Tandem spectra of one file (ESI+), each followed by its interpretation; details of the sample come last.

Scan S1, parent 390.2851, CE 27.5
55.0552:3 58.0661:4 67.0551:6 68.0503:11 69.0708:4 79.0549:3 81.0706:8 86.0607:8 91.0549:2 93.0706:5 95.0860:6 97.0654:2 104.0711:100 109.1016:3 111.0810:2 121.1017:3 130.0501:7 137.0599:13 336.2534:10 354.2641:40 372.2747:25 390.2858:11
Likely formula C20H39NO6 ([M+H]+, ion C20H40NO6+). (p = 0.97).
Peak assignments: 67.0551 C5H7+ | 68.0503 C4H6N+ | 81.0706 C6H9+ | 86.0607 C4H8NO+ | 93.0706 C7H9+ | 95.0860 C7H11+ | 104.0711 C4H10NO2+ | 130.0501 C5H8NO3+ | 137.0599 C8H9O2+ | 336.2534 C20H34NO3+ loss of 3 H2O | 354.2641 C20H36NO4+ loss of 2 H2O | 372.2747 C20H38NO5+ loss of H2O | 390.2858 C20H40NO6+ precursor
Chance of each structure for C20H39NO6 [M+H]+: O=C(CCCCCCCC(O)C(O)CCCCCCO)N1CC(O)C(O)C1 (in silico) 7% | O=C(O)CCCNC(=O)CCCCCCCC(O)C(O)CCCCCCO (in silico) 4% | O=C(O)CCCNC(=O)C(O)CCCCCCC(O)CCCCCCCO (in silico) 3% | none of these 86%

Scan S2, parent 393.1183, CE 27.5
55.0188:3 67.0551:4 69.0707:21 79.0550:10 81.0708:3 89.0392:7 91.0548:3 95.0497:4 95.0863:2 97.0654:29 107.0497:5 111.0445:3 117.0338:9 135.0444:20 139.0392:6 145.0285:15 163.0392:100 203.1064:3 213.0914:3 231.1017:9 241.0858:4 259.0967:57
Ion formula probably C19H21O9+. (p = 0.68).
Peak assignments: 67.0551 C5H7+ | 69.0707 C5H9+ | 79.0550 C6H7+ | 89.0392 C7H5+ | 97.0654 C6H9O+ | 107.0497 C7H7O+ | 117.0338 C8H5O+ | 135.0444 C8H7O2+ | 139.0392 C7H7O3+ | 145.0285 C9H5O2+ | 163.0392 C9H7O3+ | 231.1017 C14H15O3+ loss of C5H6O6 | 241.0858 C15H13O3+ loss of C4H8O6 | 259.0967 C15H15O4+ loss of C4H6O5

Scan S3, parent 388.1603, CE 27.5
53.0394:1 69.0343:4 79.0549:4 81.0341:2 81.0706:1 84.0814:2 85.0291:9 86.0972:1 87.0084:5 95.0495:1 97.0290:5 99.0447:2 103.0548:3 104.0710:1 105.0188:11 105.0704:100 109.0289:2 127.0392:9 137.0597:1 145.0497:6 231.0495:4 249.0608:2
Likely formula C17H22O9 ([M+NH4]+, ion C17H26NO9+). (p = 0.98).
Peak assignments: 79.0549 C6H7+ | 85.0291 C4H5O2+ | 87.0084 C3H3O3+ | 97.0290 C5H5O2+ | 105.0188 C3H5O4+ | 105.0704 C8H9+ | 127.0392 C6H7O3+ | 145.0497 C6H9O4+
Chance of each structure for C17H22O9 [M+NH4]+: CC(OC1OC(COC(=O)CC(=O)O)C(O)C(O)C1O)c1ccccc1 (in silico) 19% | O=C(O)CC(=O)OCC1OC(OCCc2ccccc2)C(O)C(O)C1O (in silico) 3% | none of these 78%

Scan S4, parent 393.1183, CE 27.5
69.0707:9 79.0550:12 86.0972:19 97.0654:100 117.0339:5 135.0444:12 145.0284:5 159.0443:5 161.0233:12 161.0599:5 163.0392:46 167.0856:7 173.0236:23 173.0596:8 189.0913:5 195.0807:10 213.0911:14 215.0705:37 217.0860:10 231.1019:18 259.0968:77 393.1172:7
Level 4: C19H20O9 | [M+H]+.
Peak assignments: 69.0707 C5H9+ | 79.0550 C6H7+ | 97.0654 C6H9O+ | 117.0339 C8H5O+ | 135.0444 C8H7O2+ | 145.0284 C9H5O2+ | 159.0443 C10H7O2+ | 161.0233 C9H5O3+ | 161.0599 C10H9O2+ | 163.0392 C9H7O3+ | 167.0856 C13H11+ | 173.0596 C11H9O2+ | 189.0913 C12H13O2+ | 195.0807 C14H11O+ loss of C5H10O8 | 213.0911 C14H13O2+ loss of C5H8O7 | 215.0705 C13H11O3+ loss of C6H10O6 | 217.0860 C13H13O3+ loss of C6H8O6 | 231.1019 C14H15O3+ loss of C5H6O6 | 259.0968 C15H15O4+ loss of C4H6O5 | 393.1172 C19H21O9+ precursor

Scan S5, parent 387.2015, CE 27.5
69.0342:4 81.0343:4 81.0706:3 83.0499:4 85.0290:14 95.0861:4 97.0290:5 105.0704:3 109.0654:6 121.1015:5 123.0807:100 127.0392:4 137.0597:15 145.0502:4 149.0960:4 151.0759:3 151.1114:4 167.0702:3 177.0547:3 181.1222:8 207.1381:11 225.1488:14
Likely formula C19H30O8 ([M+H]+, ion C19H31O8+). (p = 0.82).
Peak assignments: 69.0342 C4H5O+ | 85.0290 C4H5O2+ | 95.0861 C7H11+ | 97.0290 C5H5O2+ | 109.0654 C7H9O+ | 121.1015 C9H13+ | 123.0807 C8H11O+ | 127.0392 C6H7O3+ | 137.0597 C8H9O2+ | 149.0960 C10H13O+ | 151.1114 C10H15O+ | 181.1222 C11H17O2+ | 207.1381 C13H19O2+ loss of C6H12O6 | 225.1488 C13H21O3+ loss of C6H10O5

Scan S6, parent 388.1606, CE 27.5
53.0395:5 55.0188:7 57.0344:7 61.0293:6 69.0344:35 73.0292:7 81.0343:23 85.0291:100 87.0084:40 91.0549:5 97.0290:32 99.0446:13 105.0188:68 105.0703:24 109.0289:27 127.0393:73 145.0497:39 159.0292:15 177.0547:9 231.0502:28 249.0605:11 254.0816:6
Likely formula C17H22O9 ([M+NH4]+, ion C17H26NO9+). (p = 0.99).
Peak assignments: 53.0395 C4H5+ | 55.0188 C3H3O+ | 57.0344 C3H5O+ | 61.0293 C2H5O2+ | 69.0344 C4H5O+ | 73.0292 C3H5O2+ | 81.0343 C5H5O+ | 85.0291 C4H5O2+ | 87.0084 C3H3O3+ | 91.0549 C7H7+ | 97.0290 C5H5O2+ | 99.0446 C5H7O2+ | 105.0188 C3H5O4+ | 105.0703 C8H9+ | 109.0289 C6H5O2+ | 127.0393 C6H7O3+ | 145.0497 C6H9O4+ | 159.0292 C6H7O5+ | 177.0547 C10H9O3+ | 231.0502 C9H11O7+ loss of C8H15NO2 | 249.0605 C9H13O8+ loss of C8H13NO | 254.0816 C15H12NO3+ loss of C2H14O6
Chance of each structure for C17H22O9 [M+NH4]+: O=C(O)CC(=O)OCC1OC(OCCc2ccccc2)C(O)C(O)C1O (in silico) 15% | none of these 85%

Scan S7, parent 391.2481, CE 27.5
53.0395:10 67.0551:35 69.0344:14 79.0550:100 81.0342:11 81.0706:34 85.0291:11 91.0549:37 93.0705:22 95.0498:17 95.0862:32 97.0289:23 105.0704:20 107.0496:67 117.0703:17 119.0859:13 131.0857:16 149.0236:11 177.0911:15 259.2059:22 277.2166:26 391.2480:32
The ion is C23H35O5+. (p = 1.00).
Peak assignments: 53.0395 C4H5+ | 67.0551 C5H7+ | 69.0344 C4H5O+ | 79.0550 C6H7+ | 81.0342 C5H5O+ | 81.0706 C6H9+ | 85.0291 C4H5O2+ | 91.0549 C7H7+ | 93.0705 C7H9+ | 95.0498 C6H7O+ | 95.0862 C7H11+ | 97.0289 C5H5O2+ | 105.0704 C8H9+ | 107.0496 C7H7O+ | 117.0703 C9H9+ | 119.0859 C9H11+ | 131.0857 C10H11+ | 149.0236 C8H5O3+ | 177.0911 C11H13O2+ | 259.2059 C18H27O+ loss of C5H8O4 | 277.2166 C18H29O2+ loss of C5H6O3 | 391.2480 C23H35O5+ precursor

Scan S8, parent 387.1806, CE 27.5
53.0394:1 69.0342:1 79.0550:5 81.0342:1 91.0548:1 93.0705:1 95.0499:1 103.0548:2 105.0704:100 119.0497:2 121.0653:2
The ion is C22H27O6+. (p = 0.99).
Peak assignments: 79.0550 C6H7+ | 105.0704 C8H9+

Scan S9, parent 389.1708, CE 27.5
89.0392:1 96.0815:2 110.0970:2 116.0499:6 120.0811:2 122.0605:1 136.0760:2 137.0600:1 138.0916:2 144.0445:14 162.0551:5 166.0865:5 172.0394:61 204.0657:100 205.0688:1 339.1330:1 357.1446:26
Likely formula C20H24N2O6 ([M+H]+, ion C20H25N2O6+). (p = 0.73).
Peak assignments: 116.0499 C8H6N+ | 144.0445 C9H6NO+ | 162.0551 C9H8NO2+ | 166.0865 C9H12NO2+ | 172.0394 C10H6NO2+ | 204.0657 C11H10NO3+ loss of C9H15NO3 | 357.1446 C19H21N2O5+ loss of CH4O

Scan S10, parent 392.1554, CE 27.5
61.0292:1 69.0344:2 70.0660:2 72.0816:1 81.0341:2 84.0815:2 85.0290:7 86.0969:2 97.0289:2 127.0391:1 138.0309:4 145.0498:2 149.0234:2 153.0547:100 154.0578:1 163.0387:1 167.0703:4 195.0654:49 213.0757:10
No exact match. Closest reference: 3-[4-methoxy-2-[(2S,3R,4S,5S,6R)-3,4,5-trihydroxy-6-(hydroxymethyl)oxan-2-yl]oxyphenyl]propanoic acid, COc1ccc(CCC(=O)O)c(OC2OC(CO)C(O)C(O)C2O)c1 ([M+NH4]+ 376.1602), shifted by +15.9949 (+O). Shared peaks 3, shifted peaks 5. Ion C16H26NO10+, neutral C16H22O10. Probably an extra oxygen (hydroxylated or oxidized form); the site is not known. The formula is firmer than the structure.
Peak assignments: 72.0816 C4H10N+ | 85.0290 C4H5O2+ | 97.0289 C5H5O2+ | 153.0547 C8H9O3+ | 167.0703 C9H11O3+ | 195.0654 C10H11O4+ loss of C6H15NO6 | 213.0757 C10H13O5+ loss of C6H13NO5

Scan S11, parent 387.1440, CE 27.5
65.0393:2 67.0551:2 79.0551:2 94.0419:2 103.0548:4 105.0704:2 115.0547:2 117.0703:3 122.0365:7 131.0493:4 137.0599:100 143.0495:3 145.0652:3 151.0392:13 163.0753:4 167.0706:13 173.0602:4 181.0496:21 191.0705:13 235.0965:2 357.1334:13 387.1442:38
The ion is C21H23O7+. (p = 1.00).
Peak assignments: 103.0548 C8H7+ | 137.0599 C8H9O2+ | 151.0392 C8H7O3+ | 167.0706 C9H11O3+ | 181.0496 C9H9O4+ | 191.0705 C11H11O3+ loss of C10H12O4 | 357.1334 C20H21O6+ loss of CH2O | 387.1442 C21H23O7+ precursor

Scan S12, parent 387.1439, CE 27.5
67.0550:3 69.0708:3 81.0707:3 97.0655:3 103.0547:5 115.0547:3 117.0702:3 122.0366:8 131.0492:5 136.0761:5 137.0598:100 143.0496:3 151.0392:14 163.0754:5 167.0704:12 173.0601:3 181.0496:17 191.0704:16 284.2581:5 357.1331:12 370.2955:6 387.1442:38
The ion is C21H23O7+. (p = 1.00).
Peak assignments: 103.0547 C8H7+ | 131.0492 C9H7O+ | 137.0598 C8H9O2+ | 151.0392 C8H7O3+ | 163.0754 C10H11O2+ | 167.0704 C9H11O3+ | 181.0496 C9H9O4+ | 191.0704 C11H11O3+ loss of C10H12O4 | 357.1331 C20H21O6+ loss of CH2O | 387.1442 C21H23O7+ precursor

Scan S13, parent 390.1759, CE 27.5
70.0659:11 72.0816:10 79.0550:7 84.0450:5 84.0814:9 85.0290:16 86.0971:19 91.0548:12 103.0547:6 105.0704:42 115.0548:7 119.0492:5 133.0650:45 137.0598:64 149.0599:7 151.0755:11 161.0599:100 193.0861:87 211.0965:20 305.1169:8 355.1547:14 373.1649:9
The ion is C17H28NO9+. (p = 1.00).
Peak assignments: 79.0550 C6H7+ | 85.0290 C4H5O2+ | 91.0548 C7H7+ | 103.0547 C8H7+ | 105.0704 C8H9+ | 115.0548 C9H7+ | 119.0492 C8H7O+ | 133.0650 C9H9O+ | 137.0598 C8H9O2+ | 149.0599 C9H9O2+ | 151.0755 C9H11O2+ | 161.0599 C10H9O2+ | 193.0861 C11H13O3+ loss of C6H15NO6 | 211.0965 C11H15O4+ loss of C6H13NO5

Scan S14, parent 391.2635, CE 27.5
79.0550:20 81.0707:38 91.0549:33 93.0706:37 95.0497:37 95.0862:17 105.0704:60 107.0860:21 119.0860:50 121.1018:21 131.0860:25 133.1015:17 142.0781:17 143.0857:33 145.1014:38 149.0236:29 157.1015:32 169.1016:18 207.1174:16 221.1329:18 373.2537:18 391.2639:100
Ion formula probably C27H35O2+. (p = 0.81).
Peak assignments: 79.0550 C6H7+ | 81.0707 C6H9+ | 91.0549 C7H7+ | 93.0706 C7H9+ | 95.0497 C6H7O+ | 95.0862 C7H11+ | 105.0704 C8H9+ | 107.0860 C8H11+ | 119.0860 C9H11+ | 121.1018 C9H13+ | 131.0860 C10H11+ | 133.1015 C10H13+ | 142.0781 C11H10+• | 143.0857 C11H11+ | 145.1014 C11H13+ | 157.1015 C12H13+ | 169.1016 C13H13+ | 207.1174 C16H15+ loss of C11H20O2 | 221.1329 C17H17+ loss of C10H18O2 | 373.2537 C27H33O+ loss of H2O | 391.2639 C27H35O2+ precursor

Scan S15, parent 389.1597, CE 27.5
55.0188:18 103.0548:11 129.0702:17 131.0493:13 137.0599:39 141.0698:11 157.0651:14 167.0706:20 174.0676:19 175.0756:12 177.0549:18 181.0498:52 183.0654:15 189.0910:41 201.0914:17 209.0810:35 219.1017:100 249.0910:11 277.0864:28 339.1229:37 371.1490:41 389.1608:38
The ion is C21H25O7+. Likely class: Furanoid lignans. (p = 1.00).
Peak assignments: 55.0188 C3H3O+ | 103.0548 C8H7+ | 129.0702 C10H9+ | 131.0493 C9H7O+ | 137.0599 C8H9O2+ | 141.0698 C11H9+ | 157.0651 C11H9O+ | 167.0706 C9H11O3+ | 174.0676 C11H10O2+• | 175.0756 C11H11O2+ | 177.0549 C10H9O3+ | 181.0498 C9H9O4+ | 183.0654 C9H11O4+ | 189.0910 C12H13O2+ | 201.0914 C13H13O2+ loss of C8H12O5 | 209.0810 C11H13O4+ loss of C10H12O3 | 219.1017 C13H15O3+ loss of C8H10O4 | 277.0864 C18H13O3+ loss of C3H12O4 | 339.1229 C20H19O5+ loss of CH6O2 | 371.1490 C21H23O6+ loss of H2O | 389.1608 C21H25O7+ precursor

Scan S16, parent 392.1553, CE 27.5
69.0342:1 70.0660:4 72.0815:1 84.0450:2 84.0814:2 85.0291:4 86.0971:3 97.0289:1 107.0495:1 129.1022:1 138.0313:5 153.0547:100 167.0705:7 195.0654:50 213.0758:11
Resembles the [M+NH4]+ spectrum of 3-[4-methoxy-2-[(2S,3R,4S,5S,6R)-3,4,5-trihydroxy-6-(hydroxymethyl)oxan-2-yl]oxyphenyl]propanoic acid (COc1ccc(CCC(=O)O)c(OC2OC(CO)C(O)C(O)C2O)c1, m/z 376.1602); the precursor differs by +O. (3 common, 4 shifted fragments) Formula C16H22O10, [M+NH4]+. Reads as an extra oxygen (hydroxylated or oxidized form). The link is tentative.
Peak assignments: 72.0815 C4H10N+ | 85.0291 C4H5O2+ | 97.0289 C5H5O2+ | 153.0547 C8H9O3+ | 167.0705 C9H11O3+ | 195.0654 C10H11O4+ loss of C6H15NO6 | 213.0758 C10H13O5+ loss of C6H13NO5

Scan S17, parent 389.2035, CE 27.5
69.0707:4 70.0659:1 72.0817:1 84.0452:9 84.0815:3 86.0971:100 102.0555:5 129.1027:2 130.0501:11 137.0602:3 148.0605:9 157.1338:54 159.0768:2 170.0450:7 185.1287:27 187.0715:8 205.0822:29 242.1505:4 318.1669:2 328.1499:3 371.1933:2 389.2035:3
Likely formula C16H28N4O7 ([M+H]+, ion C16H29N4O7+). (p = 0.99).
Peak assignments: 69.0707 C5H9+ | 84.0452 C4H6NO+ | 86.0971 C5H12N+ | 102.0555 C4H8NO2+ | 130.0501 C5H8NO3+ | 148.0605 C5H10NO4+ | 157.1338 C8H17N2O+ | 170.0450 C7H8NO4+ | 185.1287 C9H17N2O2+ | 187.0715 C7H11N2O4+ | 205.0822 C7H13N2O5+ loss of C9H16N2O2 | 242.1505 C11H20N3O3+ loss of C5H9NO4 | 389.2035 C16H29N4O7+ precursor

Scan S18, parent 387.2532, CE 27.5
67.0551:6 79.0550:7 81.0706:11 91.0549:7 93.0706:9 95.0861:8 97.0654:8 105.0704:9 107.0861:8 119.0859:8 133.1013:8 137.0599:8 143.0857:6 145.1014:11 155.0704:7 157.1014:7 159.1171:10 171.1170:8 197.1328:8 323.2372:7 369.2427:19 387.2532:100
The ion is C24H35O4+. (p = 1.00).
Peak assignments: 67.0551 C5H7+ | 79.0550 C6H7+ | 81.0706 C6H9+ | 91.0549 C7H7+ | 93.0706 C7H9+ | 95.0861 C7H11+ | 97.0654 C6H9O+ | 105.0704 C8H9+ | 107.0861 C8H11+ | 119.0859 C9H11+ | 133.1013 C10H13+ | 137.0599 C8H9O2+ | 143.0857 C11H11+ | 145.1014 C11H13+ | 155.0704 C8H11O3+ | 157.1014 C12H13+ | 159.1171 C12H15+ | 171.1170 C13H15+ | 197.1328 C15H17+ loss of C9H18O4 | 323.2372 C23H31O+ loss of CH2O2 + H2O | 369.2427 C24H33O3+ loss of H2O | 387.2532 C24H35O4+ precursor
Chance of each structure for C24H34O4 [M+H]+: Bufalin, CC12CCC(O)CC1CCC1C2CCC2(C)C(c3ccc(=O)oc3)CCC12O 18% | CC(CCC(=O)O)C1CCC2C3CC(=O)C4=CC(=O)CCC4(C)C3CCC12C (in silico) 4% | none of these 78%

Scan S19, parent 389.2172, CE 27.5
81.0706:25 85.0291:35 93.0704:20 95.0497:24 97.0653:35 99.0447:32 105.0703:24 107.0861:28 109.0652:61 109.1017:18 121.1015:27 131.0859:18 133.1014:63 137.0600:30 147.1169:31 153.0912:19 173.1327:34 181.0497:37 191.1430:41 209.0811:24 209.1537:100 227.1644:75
Level 4: C19H32O8 | [M+H]+.
Peak assignments: 81.0706 C6H9+ | 85.0291 C4H5O2+ | 93.0704 C7H9+ | 95.0497 C6H7O+ | 97.0653 C6H9O+ | 99.0447 C5H7O2+ | 105.0703 C8H9+ | 107.0861 C8H11+ | 109.0652 C7H9O+ | 109.1017 C8H13+ | 121.1015 C9H13+ | 131.0859 C10H11+ | 133.1014 C10H13+ | 137.0600 C8H9O2+ | 147.1169 C11H15+ | 153.0912 C9H13O2+ | 173.1327 C13H17+ | 181.0497 C9H9O4+ | 191.1430 C13H19O+ loss of C6H14O7 | 209.0811 C11H13O4+ loss of C8H20O4 | 209.1537 C13H21O2+ loss of C6H12O6 | 227.1644 C13H23O3+ loss of C6H10O5

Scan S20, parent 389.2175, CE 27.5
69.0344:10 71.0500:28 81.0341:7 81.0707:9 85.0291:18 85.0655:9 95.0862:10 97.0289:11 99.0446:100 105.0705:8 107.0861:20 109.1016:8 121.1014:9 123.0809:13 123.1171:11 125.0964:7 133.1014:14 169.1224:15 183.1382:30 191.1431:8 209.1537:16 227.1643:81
Likely formula C19H32O8 ([M+H]+, ion C19H33O8+). (p = 0.90).
Peak assignments: 69.0344 C4H5O+ | 71.0500 C4H7O+ | 81.0341 C5H5O+ | 81.0707 C6H9+ | 85.0291 C4H5O2+ | 85.0655 C5H9O+ | 95.0862 C7H11+ | 97.0289 C5H5O2+ | 99.0446 C5H7O2+ | 105.0705 C8H9+ | 107.0861 C8H11+ | 109.1016 C8H13+ | 121.1014 C9H13+ | 123.0809 C8H11O+ | 123.1171 C9H15+ | 125.0964 C8H13O+ | 133.1014 C10H13+ | 169.1224 C10H17O2+ | 183.1382 C11H19O2+ | 191.1431 C13H19O+ loss of C6H14O7 | 209.1537 C13H21O2+ loss of C6H12O6 | 227.1643 C13H23O3+ loss of C6H10O5

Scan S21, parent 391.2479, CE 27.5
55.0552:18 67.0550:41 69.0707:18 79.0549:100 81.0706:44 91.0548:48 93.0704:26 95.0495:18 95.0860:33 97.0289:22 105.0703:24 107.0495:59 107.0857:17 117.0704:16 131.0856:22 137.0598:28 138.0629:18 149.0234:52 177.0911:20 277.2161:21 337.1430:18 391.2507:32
The ion is C23H35O5+. (p = 1.00).
Peak assignments: 55.0552 C4H7+ | 67.0550 C5H7+ | 69.0707 C5H9+ | 79.0549 C6H7+ | 81.0706 C6H9+ | 91.0548 C7H7+ | 93.0704 C7H9+ | 95.0495 C6H7O+ | 95.0860 C7H11+ | 97.0289 C5H5O2+ | 105.0703 C8H9+ | 107.0495 C7H7O+ | 107.0857 C8H11+ | 117.0704 C9H9+ | 131.0856 C10H11+ | 137.0598 C8H9O2+ | 149.0234 C8H5O3+ | 177.0911 C11H13O2+ | 277.2161 C18H29O2+ loss of C5H6O3 | 391.2507 C23H35O5+ precursor

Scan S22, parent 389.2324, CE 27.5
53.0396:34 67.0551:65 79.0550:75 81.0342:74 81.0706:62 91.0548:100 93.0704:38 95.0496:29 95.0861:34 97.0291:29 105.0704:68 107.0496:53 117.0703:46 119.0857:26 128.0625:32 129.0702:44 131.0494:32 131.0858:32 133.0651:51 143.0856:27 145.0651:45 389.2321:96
The ion is C23H33O5+. (p = 0.92).
Peak assignments: 53.0396 C4H5+ | 67.0551 C5H7+ | 79.0550 C6H7+ | 81.0342 C5H5O+ | 81.0706 C6H9+ | 91.0548 C7H7+ | 93.0704 C7H9+ | 95.0496 C6H7O+ | 95.0861 C7H11+ | 97.0291 C5H5O2+ | 105.0704 C8H9+ | 107.0496 C7H7O+ | 117.0703 C9H9+ | 119.0857 C9H11+ | 128.0625 C10H8+• | 129.0702 C10H9+ | 131.0494 C9H7O+ | 131.0858 C10H11+ | 133.0651 C9H9O+ | 143.0856 C11H11+ | 145.0651 C10H9O+ | 389.2321 C23H33O5+ precursor

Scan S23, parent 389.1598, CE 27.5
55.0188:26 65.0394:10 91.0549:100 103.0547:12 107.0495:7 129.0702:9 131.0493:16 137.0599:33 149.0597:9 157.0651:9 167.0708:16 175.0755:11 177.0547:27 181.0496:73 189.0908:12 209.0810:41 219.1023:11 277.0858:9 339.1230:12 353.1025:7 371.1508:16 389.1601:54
The ion is C21H25O7+. Likely class: Furanoid lignans. (p = 1.00).
Peak assignments: 55.0188 C3H3O+ | 65.0394 C5H5+ | 91.0549 C7H7+ | 103.0547 C8H7+ | 107.0495 C7H7O+ | 129.0702 C10H9+ | 131.0493 C9H7O+ | 137.0599 C8H9O2+ | 149.0597 C9H9O2+ | 157.0651 C11H9O+ | 167.0708 C9H11O3+ | 175.0755 C11H11O2+ | 177.0547 C10H9O3+ | 181.0496 C9H9O4+ | 189.0908 C12H13O2+ | 209.0810 C11H13O4+ loss of C10H12O3 | 219.1023 C13H15O3+ loss of C8H10O4 | 277.0858 C18H13O3+ loss of C3H12O4 | 339.1230 C20H19O5+ loss of CH6O2 | 371.1508 C21H23O6+ loss of H2O | 389.1601 C21H25O7+ precursor

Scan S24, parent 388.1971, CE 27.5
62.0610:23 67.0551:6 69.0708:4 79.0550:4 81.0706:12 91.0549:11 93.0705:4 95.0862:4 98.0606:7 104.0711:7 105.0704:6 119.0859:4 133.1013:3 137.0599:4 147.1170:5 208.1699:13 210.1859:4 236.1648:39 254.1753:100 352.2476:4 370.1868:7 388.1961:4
Ion formula probably C18H30NO8+. (p = 0.83).
Peak assignments: 67.0551 C5H7+ | 79.0550 C6H7+ | 81.0706 C6H9+ | 91.0549 C7H7+ | 105.0704 C8H9+ | 137.0599 C8H9O2+ | 147.1170 C11H15+ | 208.1699 C13H22NO+ loss of C5H8O7 | 210.1859 C13H24NO+ loss of C5H6O7 | 236.1648 C14H22NO2+ loss of C4H8O6 | 254.1753 C14H24NO3+ loss of C4H6O5 | 370.1868 C18H28NO7+ loss of H2O | 388.1961 C18H30NO8+ precursor

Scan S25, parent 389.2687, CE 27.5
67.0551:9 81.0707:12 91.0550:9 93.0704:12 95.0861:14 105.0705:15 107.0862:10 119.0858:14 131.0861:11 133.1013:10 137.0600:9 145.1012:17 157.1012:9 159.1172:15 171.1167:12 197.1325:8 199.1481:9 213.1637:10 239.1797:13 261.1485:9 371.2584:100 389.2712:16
The ion is C24H37O4+. (p = 1.00).
Peak assignments: 67.0551 C5H7+ | 81.0707 C6H9+ | 91.0550 C7H7+ | 93.0704 C7H9+ | 95.0861 C7H11+ | 105.0705 C8H9+ | 107.0862 C8H11+ | 119.0858 C9H11+ | 131.0861 C10H11+ | 133.1013 C10H13+ | 137.0600 C8H9O2+ | 145.1012 C11H13+ | 157.1012 C12H13+ | 159.1172 C12H15+ | 171.1167 C13H15+ | 197.1325 C15H17+ loss of C9H20O4 | 199.1481 C15H19+ loss of C9H18O4 | 213.1637 C16H21+ loss of C8H16O4 | 239.1797 C18H23+ loss of C6H14O4 | 261.1485 C16H21O3+ loss of C8H16O | 371.2584 C24H35O3+ loss of H2O | 389.2712 C24H37O4+ precursor

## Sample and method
Source given for the study: Solanum nigrum
MS platform: Q Exactive
Project: Reference metabolome of Solanum nigrum, several tissues, redundant spectra removed
